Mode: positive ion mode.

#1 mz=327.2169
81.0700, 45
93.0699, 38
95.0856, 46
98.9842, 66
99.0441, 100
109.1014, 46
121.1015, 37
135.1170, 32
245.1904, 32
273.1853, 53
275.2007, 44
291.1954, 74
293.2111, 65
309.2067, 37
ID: Composition C18H31O5+; not identified further. Confidence 0.99. tR 4.5 min.
Assigned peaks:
81.0700 C6H9+
93.0699 C7H9+
95.0856 C7H11+
99.0441 C5H7O2+
109.1014 C8H13+
121.1015 C9H13+
135.1170 C10H15+
245.1904 C17H25O+ (loss of CH6O4)
273.1853 C18H25O2+ (loss of 3 H2O)
291.1954 C18H27O3+ (loss of 2 H2O)
309.2067 C18H29O4+ (loss of H2O)

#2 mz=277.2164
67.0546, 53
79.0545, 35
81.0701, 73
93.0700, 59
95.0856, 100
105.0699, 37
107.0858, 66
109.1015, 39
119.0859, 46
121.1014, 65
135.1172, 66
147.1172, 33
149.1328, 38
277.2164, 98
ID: Composition C18H29O2+; not identified further. Confidence 1.00. tR 4.0 min.
Assigned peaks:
67.0546 C5H7+
79.0545 C6H7+
81.0701 C6H9+
93.0700 C7H9+
95.0856 C7H11+
105.0699 C8H9+
107.0858 C8H11+
109.1015 C8H13+
119.0859 C9H11+
121.1014 C9H13+
135.1172 C10H15+
147.1172 C11H15+
149.1328 C11H17+
277.2164 precursor

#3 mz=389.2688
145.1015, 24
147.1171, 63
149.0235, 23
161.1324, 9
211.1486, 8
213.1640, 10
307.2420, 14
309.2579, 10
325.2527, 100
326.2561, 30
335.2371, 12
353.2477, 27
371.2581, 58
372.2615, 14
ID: Composition C24H37O4+; not identified further. Class: Steroids and steroid derivatives. Confidence 1.00. tR 4.8 min.
Assigned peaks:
145.1015 C11H13+
147.1171 C11H15+
149.0235 C8H5O3+
161.1324 C12H17+
211.1486 C16H19+
213.1640 C16H21+
307.2420 C23H31+ (loss of CH6O4)
309.2579 C23H33+ (loss of CH4O4)
325.2527 C23H33O+ (loss of CH2O2 + H2O)
335.2371 C24H31O+ (loss of 3 H2O)
353.2477 C24H33O2+ (loss of 2 H2O)
371.2581 C24H35O3+ (loss of H2O)

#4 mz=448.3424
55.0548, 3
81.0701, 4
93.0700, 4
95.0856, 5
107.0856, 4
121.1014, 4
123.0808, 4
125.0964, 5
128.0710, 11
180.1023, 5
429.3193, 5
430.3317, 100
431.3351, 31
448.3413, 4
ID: Composition C27H46NO4+; not identified further. Class: Steroids and steroid derivatives. Confidence 1.00. tR 3.6 min.
Assigned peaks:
81.0701 C6H9+
95.0856 C7H11+
121.1014 C9H13+
123.0808 C8H11O+
125.0964 C8H13O+
128.0710 C6H10NO2+
180.1023 C10H14NO2+
430.3317 C27H44NO3+ (loss of H2O)
448.3413 precursor

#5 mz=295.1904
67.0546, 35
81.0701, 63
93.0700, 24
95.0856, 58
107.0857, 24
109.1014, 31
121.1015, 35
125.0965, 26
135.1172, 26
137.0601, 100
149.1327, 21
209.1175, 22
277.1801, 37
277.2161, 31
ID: Composition C17H27O4+; not identified further. Confidence 0.99. tR 4.4 min.
Assigned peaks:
67.0546 C5H7+
81.0701 C6H9+
93.0700 C7H9+
95.0856 C7H11+
107.0857 C8H11+
109.1014 C8H13+
121.1015 C9H13+
125.0965 C8H13O+
135.1172 C10H15+
137.0601 C8H9O2+
149.1327 C11H17+
209.1175 C12H17O3+ (loss of C5H10O)
277.1801 C17H25O3+ (loss of H2O)

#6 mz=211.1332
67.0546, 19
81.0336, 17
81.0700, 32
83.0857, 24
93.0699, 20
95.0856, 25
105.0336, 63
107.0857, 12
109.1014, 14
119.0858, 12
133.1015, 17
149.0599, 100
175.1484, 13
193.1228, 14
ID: Composition C12H19O3+; not identified further. Confidence 1.00. tR 4.2 min.
Assigned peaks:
67.0546 C5H7+
81.0336 C5H5O+
81.0700 C6H9+
83.0857 C6H11+
93.0699 C7H9+
95.0856 C7H11+
105.0336 C7H5O+
107.0857 C8H11+
109.1014 C8H13+
119.0858 C9H11+ (loss of C3H8O3)
133.1015 C10H13+ (loss of C2H6O3)
149.0599 C9H9O2+ (loss of C3H10O)
193.1228 C12H17O2+ (loss of H2O)

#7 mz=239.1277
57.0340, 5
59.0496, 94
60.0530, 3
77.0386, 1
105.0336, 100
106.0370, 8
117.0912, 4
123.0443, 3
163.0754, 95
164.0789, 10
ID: Likely formula C13H18O4 ([M+H]+, ion C13H19O4+). Class: Benzene and substituted derivatives. Confidence 0.99. tR 3.9 min.
Ranked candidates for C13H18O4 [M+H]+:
1-(1-hydroxypropan-2-yloxy)propan-2-yl benzoate, CC(CO)OCC(C)OC(=O)c1ccccc1: 0.05
3-(3-hydroxypropoxy)propyl benzoate, O=C(OCCCOCCCO)c1ccccc1: 0.04
1-(2-hydroxypropoxy)propan-2-yl benzoate, CC(O)COCC(C)OC(=O)c1ccccc1: 0.03
something else: 0.88
Assigned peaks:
57.0340 C3H5O+
59.0496 C3H7O+
105.0336 C7H5O+
117.0912 C6H13O2+
163.0754 C10H11O2+ (loss of C3H8O2)

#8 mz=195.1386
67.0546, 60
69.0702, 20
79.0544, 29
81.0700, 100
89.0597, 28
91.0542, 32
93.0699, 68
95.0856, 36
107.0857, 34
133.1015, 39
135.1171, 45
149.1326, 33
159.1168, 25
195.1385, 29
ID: Composition C12H19O2+; not identified further. Confidence 1.00. tR 3.9 min.
Assigned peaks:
67.0546 C5H7+
69.0702 C5H9+
79.0544 C6H7+
81.0700 C6H9+
91.0542 C7H7+
93.0699 C7H9+
95.0856 C7H11+
107.0857 C8H11+ (loss of C4H8O2)
133.1015 C10H13+ (loss of C2H6O2)
135.1171 C10H15+ (loss of C2H4O2)
149.1326 C11H17+ (loss of CH2O2)
159.1168 C12H15+ (loss of 2 H2O)
195.1385 precursor

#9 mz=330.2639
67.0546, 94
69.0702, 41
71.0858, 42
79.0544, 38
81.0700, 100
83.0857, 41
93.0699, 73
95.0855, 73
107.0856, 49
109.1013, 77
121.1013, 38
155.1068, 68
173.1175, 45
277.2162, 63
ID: Composition C18H36NO4+; not identified further. Confidence 1.00. tR 4.9 min.
Assigned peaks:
67.0546 C5H7+
69.0702 C5H9+
71.0858 C5H11+
79.0544 C6H7+
81.0700 C6H9+
83.0857 C6H11+
93.0699 C7H9+
95.0855 C7H11+
107.0856 C8H11+
109.1013 C8H13+
121.1013 C9H13+
155.1068 C9H15O2+
173.1175 C9H17O3+
277.2162 C18H29O2+ (loss of 2 H2O + NH3)

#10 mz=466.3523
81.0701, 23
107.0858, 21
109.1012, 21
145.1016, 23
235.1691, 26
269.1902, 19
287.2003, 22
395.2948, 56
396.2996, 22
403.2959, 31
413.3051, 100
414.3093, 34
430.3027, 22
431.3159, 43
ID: Composition C27H48NO5+; not identified further. Class: Steroids and steroid derivatives. Confidence 0.94. tR 4.5 min.
Assigned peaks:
81.0701 C6H9+
107.0858 C8H11+
109.1012 C8H13+
145.1016 C11H13+
235.1691 C15H23O2+
395.2948 C27H39O2+ (loss of H9NO3)
413.3051 C27H41O3+ (loss of 2 H2O + NH3)
431.3159 C27H43O4+ (loss of H2O + NH3)

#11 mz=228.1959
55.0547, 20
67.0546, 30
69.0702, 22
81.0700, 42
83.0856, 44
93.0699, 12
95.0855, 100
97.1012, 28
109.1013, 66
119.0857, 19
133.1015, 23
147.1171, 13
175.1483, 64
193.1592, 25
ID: Composition C13H26NO2+; not identified further. Class: Fatty Acyls. Confidence 1.00. tR 4.2 min.
Assigned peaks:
55.0547 C4H7+
67.0546 C5H7+
69.0702 C5H9+
81.0700 C6H9+
83.0856 C6H11+
93.0699 C7H9+
95.0855 C7H11+
97.1012 C7H13+
109.1013 C8H13+
119.0857 C9H11+
133.1015 C10H13+ (loss of C3H13NO2)
147.1171 C11H15+ (loss of C2H11NO2)
175.1483 C13H19+ (loss of 2 H2O + NH3)
193.1592 C13H21O+ (loss of H2O + NH3)

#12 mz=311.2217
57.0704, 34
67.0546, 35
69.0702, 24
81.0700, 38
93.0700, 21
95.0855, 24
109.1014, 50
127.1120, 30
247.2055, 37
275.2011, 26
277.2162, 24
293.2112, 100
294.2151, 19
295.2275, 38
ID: Composition C18H31O4+; not identified further. Confidence 1.00. tR 5.2 min.
Assigned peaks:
57.0704 C4H9+
67.0546 C5H7+
69.0702 C5H9+
81.0700 C6H9+
93.0700 C7H9+
95.0855 C7H11+
109.1014 C8H13+
127.1120 C8H15O+
247.2055 C17H27O+ (loss of CH2O2 + H2O)
275.2011 C18H27O2+ (loss of 2 H2O)
293.2112 C18H29O3+ (loss of H2O)

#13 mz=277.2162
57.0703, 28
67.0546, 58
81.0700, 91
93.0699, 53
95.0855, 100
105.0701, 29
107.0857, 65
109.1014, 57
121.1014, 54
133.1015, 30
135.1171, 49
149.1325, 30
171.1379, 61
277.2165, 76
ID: Composition C18H29O2+; not identified further. Confidence 1.00. tR 4.3 min.
Assigned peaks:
57.0703 C4H9+
67.0546 C5H7+
81.0700 C6H9+
93.0699 C7H9+
95.0855 C7H11+
105.0701 C8H9+
107.0857 C8H11+
109.1014 C8H13+
121.1014 C9H13+
133.1015 C10H13+
135.1171 C10H15+
149.1325 C11H17+
171.1379 C10H19O2+
277.2165 precursor

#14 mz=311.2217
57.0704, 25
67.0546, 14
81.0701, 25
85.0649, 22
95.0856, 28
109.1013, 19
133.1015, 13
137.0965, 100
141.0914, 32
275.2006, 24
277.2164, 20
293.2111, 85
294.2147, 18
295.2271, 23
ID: Composition C18H31O4+; not identified further. Confidence 1.00. tR 4.9 min.
Assigned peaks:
57.0704 C4H9+
67.0546 C5H7+
81.0701 C6H9+
85.0649 C5H9O+
95.0856 C7H11+
109.1013 C8H13+
133.1015 C10H13+
137.0965 C9H13O+
141.0914 C8H13O2+
275.2006 C18H27O2+ (loss of 2 H2O)
293.2111 C18H29O3+ (loss of H2O)

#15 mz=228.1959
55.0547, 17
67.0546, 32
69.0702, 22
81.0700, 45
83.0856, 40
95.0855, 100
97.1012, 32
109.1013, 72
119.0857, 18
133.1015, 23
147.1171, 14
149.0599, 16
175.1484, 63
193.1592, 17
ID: Composition C13H26NO2+; not identified further. Class: Fatty Acyls. Confidence 1.00. tR 4.4 min.
Assigned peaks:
55.0547 C4H7+
67.0546 C5H7+
69.0702 C5H9+
81.0700 C6H9+
83.0856 C6H11+
95.0855 C7H11+
97.1012 C7H13+
109.1013 C8H13+
119.0857 C9H11+
133.1015 C10H13+ (loss of C3H13NO2)
147.1171 C11H15+ (loss of C2H11NO2)
175.1484 C13H19+ (loss of 2 H2O + NH3)
193.1592 C13H21O+ (loss of H2O + NH3)

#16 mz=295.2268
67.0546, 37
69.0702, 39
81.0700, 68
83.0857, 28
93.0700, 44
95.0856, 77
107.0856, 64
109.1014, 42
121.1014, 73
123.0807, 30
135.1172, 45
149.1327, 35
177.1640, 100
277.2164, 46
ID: Composition C18H31O3+; not identified further. Confidence 1.00. tR 4.3 min.
Assigned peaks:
67.0546 C5H7+
69.0702 C5H9+
81.0700 C6H9+
83.0857 C6H11+
93.0700 C7H9+
95.0856 C7H11+
107.0856 C8H11+
109.1014 C8H13+
121.1014 C9H13+
123.0807 C8H11O+
135.1172 C10H15+
149.1327 C11H17+
177.1640 C13H21+
277.2164 C18H29O2+ (loss of H2O)

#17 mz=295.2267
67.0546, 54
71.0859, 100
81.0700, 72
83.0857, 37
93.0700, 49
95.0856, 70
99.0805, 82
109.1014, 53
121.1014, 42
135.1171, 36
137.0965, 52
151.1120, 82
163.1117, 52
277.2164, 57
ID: Composition C18H31O3+; not identified further. Confidence 1.00. tR 4.7 min.
Assigned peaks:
67.0546 C5H7+
71.0859 C5H11+
81.0700 C6H9+
83.0857 C6H11+
93.0700 C7H9+
95.0856 C7H11+
99.0805 C6H11O+
109.1014 C8H13+
121.1014 C9H13+
135.1171 C10H15+
137.0965 C9H13O+
151.1120 C10H15O+
163.1117 C11H15O+
277.2164 C18H29O2+ (loss of H2O)

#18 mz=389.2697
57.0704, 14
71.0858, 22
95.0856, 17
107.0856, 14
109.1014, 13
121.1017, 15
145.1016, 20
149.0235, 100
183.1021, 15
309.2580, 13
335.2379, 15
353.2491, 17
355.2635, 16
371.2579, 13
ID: Best ion formula, uncertain: C24H37O4+. Class: Steroids and steroid derivatives. Confidence 0.86. tR 4.0 min.
Assigned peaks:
57.0704 C4H9+
71.0858 C5H11+
95.0856 C7H11+
107.0856 C8H11+
109.1014 C8H13+
121.1017 C9H13+
145.1016 C11H13+
149.0235 C8H5O3+
183.1021 C10H15O3+
309.2580 C23H33+ (loss of CH4O4)
335.2379 C24H31O+ (loss of 3 H2O)
353.2491 C24H33O2+ (loss of 2 H2O)
371.2579 C24H35O3+ (loss of H2O)

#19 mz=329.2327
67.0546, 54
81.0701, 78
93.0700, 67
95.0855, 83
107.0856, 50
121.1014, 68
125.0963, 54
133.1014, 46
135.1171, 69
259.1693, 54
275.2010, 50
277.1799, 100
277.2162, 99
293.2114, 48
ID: Likely formula C18H32O5 ([M+H]+, ion C18H33O5+). Confidence 0.75. tR 4.2 min.
Assigned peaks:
67.0546 C5H7+
81.0701 C6H9+
93.0700 C7H9+
95.0855 C7H11+
107.0856 C8H11+
121.1014 C9H13+
125.0963 C8H13O+
133.1014 C10H13+
135.1171 C10H15+
259.1693 C17H23O2+ (loss of CH10O3)
275.2010 C18H27O2+ (loss of 3 H2O)
277.1799 C17H25O3+ (loss of CH8O2)
293.2114 C18H29O3+ (loss of 2 H2O)

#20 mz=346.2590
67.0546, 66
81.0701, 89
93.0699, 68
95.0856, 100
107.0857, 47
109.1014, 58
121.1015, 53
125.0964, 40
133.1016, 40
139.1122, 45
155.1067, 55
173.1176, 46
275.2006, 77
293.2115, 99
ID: Composition C18H36NO5+; not identified further. Confidence 1.00. tR 4.0 min.
Assigned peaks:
67.0546 C5H7+
81.0701 C6H9+
93.0699 C7H9+
95.0856 C7H11+
107.0857 C8H11+
109.1014 C8H13+
121.1015 C9H13+
125.0964 C8H13O+
133.1016 C10H13+
139.1122 C9H15O+
155.1067 C9H15O2+
173.1176 C9H17O3+
275.2006 C18H27O2+ (loss of H9NO3)
293.2115 C18H29O3+ (loss of 2 H2O + NH3)

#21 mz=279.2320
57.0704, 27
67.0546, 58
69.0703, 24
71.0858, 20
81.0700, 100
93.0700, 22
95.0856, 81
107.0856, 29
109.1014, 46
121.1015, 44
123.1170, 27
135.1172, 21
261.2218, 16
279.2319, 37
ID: Composition C18H31O2+; not identified further. Class: Fatty Acyls. Confidence 1.00. tR 4.6 min.
Assigned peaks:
57.0704 C4H9+
67.0546 C5H7+
69.0703 C5H9+
71.0858 C5H11+
81.0700 C6H9+
93.0700 C7H9+
95.0856 C7H11+
107.0856 C8H11+
109.1014 C8H13+
121.1015 C9H13+
123.1170 C9H15+
135.1172 C10H15+
261.2218 C18H29O+ (loss of H2O)
279.2319 precursor

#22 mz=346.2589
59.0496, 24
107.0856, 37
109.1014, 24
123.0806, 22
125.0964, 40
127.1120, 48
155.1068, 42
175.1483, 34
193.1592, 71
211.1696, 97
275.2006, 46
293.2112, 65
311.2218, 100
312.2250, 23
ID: Likely formula C18H32O5 ([M+NH4]+, ion C18H36NO5+). Confidence 0.92. tR 3.5 min.
Assigned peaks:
59.0496 C3H7O+
107.0856 C8H11+
109.1014 C8H13+
123.0806 C8H11O+
125.0964 C8H13O+
127.1120 C8H15O+
155.1068 C9H15O2+
175.1483 C13H19+
211.1696 C13H23O2+
275.2006 C18H27O2+ (loss of H9NO3)
293.2112 C18H29O3+ (loss of 2 H2O + NH3)
311.2218 C18H31O4+ (loss of H2O + NH3)

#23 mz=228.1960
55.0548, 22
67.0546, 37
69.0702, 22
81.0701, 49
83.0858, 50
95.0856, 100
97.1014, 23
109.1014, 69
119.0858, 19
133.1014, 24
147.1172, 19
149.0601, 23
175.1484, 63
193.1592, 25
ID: Composition C13H26NO2+; not identified further. Class: Fatty Acyls. Confidence 1.00. tR 4.5 min.
Assigned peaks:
55.0548 C4H7+
67.0546 C5H7+
69.0702 C5H9+
81.0701 C6H9+
83.0858 C6H11+
95.0856 C7H11+
97.1014 C7H13+
109.1014 C8H13+
119.0858 C9H11+
133.1014 C10H13+ (loss of C3H13NO2)
147.1172 C11H15+ (loss of C2H11NO2)
175.1484 C13H19+ (loss of 2 H2O + NH3)
193.1592 C13H21O+ (loss of H2O + NH3)

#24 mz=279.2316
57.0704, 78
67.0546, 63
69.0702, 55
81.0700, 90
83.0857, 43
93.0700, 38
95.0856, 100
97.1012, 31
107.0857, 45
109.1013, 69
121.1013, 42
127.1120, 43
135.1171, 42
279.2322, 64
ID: Composition C18H31O2+; not identified further. Class: Fatty Acyls. Confidence 1.00. tR 5.1 min.
Assigned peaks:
57.0704 C4H9+
67.0546 C5H7+
69.0702 C5H9+
81.0700 C6H9+
83.0857 C6H11+
93.0700 C7H9+
95.0856 C7H11+
97.1012 C7H13+
107.0857 C8H11+
109.1013 C8H13+
121.1013 C9H13+
127.1120 C8H15O+
135.1171 C10H15+
279.2322 precursor

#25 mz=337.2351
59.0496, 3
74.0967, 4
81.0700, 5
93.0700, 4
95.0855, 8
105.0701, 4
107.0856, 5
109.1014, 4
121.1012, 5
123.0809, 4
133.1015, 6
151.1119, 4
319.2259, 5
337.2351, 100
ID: Likely formula C18H34O4 ([M+Na]+, ion C18H34NaO4+). Another ion of the same compound would help confirm this. Confidence 0.91. tR 4.5 min.
Assigned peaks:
59.0496 C3H7O+
81.0700 C6H9+
93.0700 C7H9+
95.0855 C7H11+
105.0701 C8H9+
107.0856 C8H11+
109.1014 C8H13+
121.1012 C9H13+
123.0809 C8H11O+
133.1015 C10H13+
151.1119 C10H15O+
337.2351 precursor

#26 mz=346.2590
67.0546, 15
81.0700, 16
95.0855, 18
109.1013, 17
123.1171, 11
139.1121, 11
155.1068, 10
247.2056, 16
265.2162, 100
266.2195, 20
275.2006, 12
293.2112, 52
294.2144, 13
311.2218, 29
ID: Likely formula C18H32O5 ([M+NH4]+, ion C18H36NO5+). Confidence 0.99. tR 4.6 min.
Assigned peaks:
67.0546 C5H7+
81.0700 C6H9+
95.0855 C7H11+
109.1013 C8H13+
123.1171 C9H15+
139.1121 C9H15O+
155.1068 C9H15O2+
247.2056 C17H27O+ (loss of CH9NO4)
265.2162 C17H29O2+ (loss of CH7NO3)
275.2006 C18H27O2+ (loss of H9NO3)
293.2112 C18H29O3+ (loss of 2 H2O + NH3)
311.2218 C18H31O4+ (loss of H2O + NH3)

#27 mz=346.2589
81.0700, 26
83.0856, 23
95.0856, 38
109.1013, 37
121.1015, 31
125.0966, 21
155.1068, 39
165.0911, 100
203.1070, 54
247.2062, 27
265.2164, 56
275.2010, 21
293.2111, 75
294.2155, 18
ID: Likely formula C18H32O5 ([M+NH4]+, ion C18H36NO5+). Confidence 0.98. tR 4.7 min.
Assigned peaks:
81.0700 C6H9+
83.0856 C6H11+
95.0856 C7H11+
109.1013 C8H13+
121.1015 C9H13+
125.0966 C8H13O+
155.1068 C9H15O2+
165.0911 C10H13O2+
247.2062 C17H27O+ (loss of CH9NO4)
265.2164 C17H29O2+ (loss of CH7NO3)
275.2010 C18H27O2+ (loss of H9NO3)
293.2111 C18H29O3+ (loss of 2 H2O + NH3)

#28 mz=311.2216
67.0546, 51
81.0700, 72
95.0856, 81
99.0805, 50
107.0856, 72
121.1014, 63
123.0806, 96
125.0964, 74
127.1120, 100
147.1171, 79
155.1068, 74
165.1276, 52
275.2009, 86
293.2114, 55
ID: Composition C18H31O4+; not identified further. Confidence 1.00. tR 4.0 min.
Assigned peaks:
67.0546 C5H7+
81.0700 C6H9+
95.0856 C7H11+
99.0805 C6H11O+
107.0856 C8H11+
121.1014 C9H13+
123.0806 C8H11O+
125.0964 C8H13O+
127.1120 C8H15O+
147.1171 C11H15+
155.1068 C9H15O2+
165.1276 C11H17O+
275.2009 C18H27O2+ (loss of 2 H2O)
293.2114 C18H29O3+ (loss of H2O)

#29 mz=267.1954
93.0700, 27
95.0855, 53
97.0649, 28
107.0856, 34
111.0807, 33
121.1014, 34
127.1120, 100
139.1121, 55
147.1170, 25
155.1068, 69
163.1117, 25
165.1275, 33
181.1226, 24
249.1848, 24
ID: Composition C16H27O3+; not identified further. Confidence 0.99. tR 3.7 min.
Assigned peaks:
93.0700 C7H9+
95.0855 C7H11+
97.0649 C6H9O+
107.0856 C8H11+
111.0807 C7H11O+
121.1014 C9H13+
127.1120 C8H15O+
139.1121 C9H15O+
147.1170 C11H15+
155.1068 C9H15O2+
163.1117 C11H15O+
165.1275 C11H17O+
181.1226 C11H17O2+ (loss of C5H10O)
249.1848 C16H25O2+ (loss of H2O)

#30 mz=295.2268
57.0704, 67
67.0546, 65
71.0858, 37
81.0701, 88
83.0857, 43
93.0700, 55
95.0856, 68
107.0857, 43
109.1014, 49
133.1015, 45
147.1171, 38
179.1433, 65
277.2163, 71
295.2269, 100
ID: Composition C18H31O3+; not identified further. Confidence 1.00. tR 4.9 min.
Assigned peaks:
57.0704 C4H9+
67.0546 C5H7+
71.0858 C5H11+
81.0701 C6H9+
83.0857 C6H11+
93.0700 C7H9+
95.0856 C7H11+
107.0857 C8H11+
109.1014 C8H13+
133.1015 C10H13+
147.1171 C11H15+
179.1433 C12H19O+
277.2163 C18H29O2+ (loss of H2O)
295.2269 precursor

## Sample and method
Organism or sample type: Homo sapiens
MS platform: Q Exactive
Study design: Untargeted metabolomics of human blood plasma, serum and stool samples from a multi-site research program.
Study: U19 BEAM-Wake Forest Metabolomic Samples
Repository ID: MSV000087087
